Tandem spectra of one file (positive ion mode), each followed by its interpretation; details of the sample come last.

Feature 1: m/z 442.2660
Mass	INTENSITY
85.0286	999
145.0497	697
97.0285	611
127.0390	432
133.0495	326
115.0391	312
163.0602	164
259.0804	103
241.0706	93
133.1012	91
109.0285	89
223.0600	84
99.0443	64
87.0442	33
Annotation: Level 2: 2-octoxy-6-[[(2S,3R,4S,5R)-3,4,5-trihydroxyoxan-2-yl]oxymethyl]oxane-3,4,5-triol | C19H36O10 | [M+NH4]+ | CCCCCCCCOC1OC(COC2OCC(O)C(O)C2O)C(O)C(O)C1O A positional isomer or stereoisomer could give the same spectrum. Belongs to Lipids and lipid-like molecules > Fatty Acyls. RT 181 s.

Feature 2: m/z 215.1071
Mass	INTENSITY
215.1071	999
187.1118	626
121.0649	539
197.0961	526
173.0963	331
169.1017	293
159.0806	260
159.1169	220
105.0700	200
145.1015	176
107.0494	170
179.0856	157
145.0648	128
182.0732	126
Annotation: Composition C14H15O2+; not identified further. RT 202 s.

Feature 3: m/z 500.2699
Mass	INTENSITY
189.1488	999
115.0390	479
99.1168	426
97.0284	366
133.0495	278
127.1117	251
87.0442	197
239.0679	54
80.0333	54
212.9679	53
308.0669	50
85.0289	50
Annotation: Likely formula C21H38O12 ([M+NH4]+, ion C21H42NO12+). Class: Fatty Acyls. RT 187 s.

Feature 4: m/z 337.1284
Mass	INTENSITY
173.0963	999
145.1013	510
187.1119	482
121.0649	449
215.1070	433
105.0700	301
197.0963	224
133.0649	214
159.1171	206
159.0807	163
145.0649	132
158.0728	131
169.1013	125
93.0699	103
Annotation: Composition C17H21O7+; not identified further. RT 202 s.

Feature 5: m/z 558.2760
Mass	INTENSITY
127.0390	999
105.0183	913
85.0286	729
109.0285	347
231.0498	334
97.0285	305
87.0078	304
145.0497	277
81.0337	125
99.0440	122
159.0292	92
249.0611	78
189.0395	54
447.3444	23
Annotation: Likely formula C23H40O14 ([M+NH4]+, ion C23H44NO14+). RT 192 s.

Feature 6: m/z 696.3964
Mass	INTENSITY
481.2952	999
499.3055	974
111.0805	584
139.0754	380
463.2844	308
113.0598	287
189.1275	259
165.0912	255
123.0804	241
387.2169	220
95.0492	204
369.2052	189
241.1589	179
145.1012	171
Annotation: Formula C36H54O12, ion [M+NH4]+. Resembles arvenin III (CC(C)(O)C=CC(=O)C(C)(O)C1C(O)CC2(C)C3CC=C4C(CC(OC5OC(CO)C(O)C(O)C5O)C(=O)C4(C)C)C3(C)C(=O)CC12C) but not peak for peak; possibly an isomer. Class: Lipids and lipid-like molecules / Steroids and steroid derivatives. RT 193 s.

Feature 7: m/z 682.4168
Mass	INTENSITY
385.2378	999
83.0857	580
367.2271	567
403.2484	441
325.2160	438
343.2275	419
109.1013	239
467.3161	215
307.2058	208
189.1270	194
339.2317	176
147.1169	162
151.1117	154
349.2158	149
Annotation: Likely formula C36H56O11 ([M+NH4]+, ion C36H60NO11+). Class: Steroids and steroid derivatives. RT 193 s.

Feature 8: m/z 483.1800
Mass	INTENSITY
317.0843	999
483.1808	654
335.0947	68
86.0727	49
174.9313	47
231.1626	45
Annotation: No confident match or formula. RT 189 s.

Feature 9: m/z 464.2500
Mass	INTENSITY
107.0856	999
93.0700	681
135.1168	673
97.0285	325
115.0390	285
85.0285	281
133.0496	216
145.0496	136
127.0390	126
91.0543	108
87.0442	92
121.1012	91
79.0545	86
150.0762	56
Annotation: Level 3: C21H34O10 | [M+NH4]+ | CC1(C)C2CC=C(COC3OC(COC4OCC(O)(CO)C4O)C(O)C(O)C3O)C1C2 or isomer. (Prenol lipids). RT 183 s.

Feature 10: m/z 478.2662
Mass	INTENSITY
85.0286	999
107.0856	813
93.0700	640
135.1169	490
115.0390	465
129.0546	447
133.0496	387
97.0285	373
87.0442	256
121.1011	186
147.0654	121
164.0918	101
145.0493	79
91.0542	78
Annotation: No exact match. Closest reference: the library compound, CC1(C)C2CC=C(COC3OC(COC4OCC(O)(CO)C4O)C(O)C(O)C3O)C1C2 ([M+NH4]+ 464.2490), shifted by +14.0157 (+CH2). Ion C22H40NO10+, neutral C22H36O10. Reads as one more CH2 (methylated form or homolog). The link is tentative. RT 188 s.

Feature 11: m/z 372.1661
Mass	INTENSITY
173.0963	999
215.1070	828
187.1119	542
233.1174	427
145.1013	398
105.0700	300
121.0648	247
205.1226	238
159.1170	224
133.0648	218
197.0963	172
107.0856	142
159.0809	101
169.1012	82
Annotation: Likely formula C17H22O8 ([M+NH4]+, ion C17H26NO8+). RT 200 s.

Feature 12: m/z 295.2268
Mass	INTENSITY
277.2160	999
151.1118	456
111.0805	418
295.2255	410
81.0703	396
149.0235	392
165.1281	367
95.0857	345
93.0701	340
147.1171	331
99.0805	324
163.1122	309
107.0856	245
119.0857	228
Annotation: Composition C18H31O3+; not identified further. RT 198 s.

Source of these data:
Organism: Cucumis melo
MS platform: q-exactive
Time: 45 days plant
Material: stem
Treatment: untreated seeds (control)
Project: Bacterized plants 2 - control and 3610
